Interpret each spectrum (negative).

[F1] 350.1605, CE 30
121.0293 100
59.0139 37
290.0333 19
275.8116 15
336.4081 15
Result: Ion formula C18H24NO6-; adduct and structure open. RT 25.5 min.
Assigned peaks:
59.0139 = C2H3O2-
121.0293 = C7H5O2-

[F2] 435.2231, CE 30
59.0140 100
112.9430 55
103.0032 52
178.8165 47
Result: Ion formula C20H35O10-; adduct and structure open. RT 27.2 min.
Assigned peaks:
59.0140 = C2H3O2-
103.0032 = C3H3O4-

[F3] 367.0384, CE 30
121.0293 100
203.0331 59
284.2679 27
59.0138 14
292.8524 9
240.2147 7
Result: No annotation. RT 25.1 min.

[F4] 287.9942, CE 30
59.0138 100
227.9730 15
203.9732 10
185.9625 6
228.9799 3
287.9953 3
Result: Level 4: C6H11NO8PS-. RT 25.2 min.
Assigned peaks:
59.0138 = C2H3O2-
185.9625 = C2H5NO5PS- (loss of C4H6O3)
203.9732 = C2H7NO6PS- (loss of C4H4O2)
227.9730 = C4H7NO6PS- (loss of C2H4O2)
287.9953 = C6H11NO8PS- precursor

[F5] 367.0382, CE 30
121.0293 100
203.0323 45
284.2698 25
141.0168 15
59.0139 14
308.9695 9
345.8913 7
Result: Unknown. RT 25.6 min.

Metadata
Organism: Caenorhabditis elegans
Acquired on: Thermo Orbitrap ID-X Tribrid
This injection: time: day 1 adult; material: whole worms (day 1 adults); medium: NGM plates with OP50, 51 mM NaCl; genotype: wild type; method: negative mode lipidomics, C18; sample source: C.Elegans tissue
Dataset: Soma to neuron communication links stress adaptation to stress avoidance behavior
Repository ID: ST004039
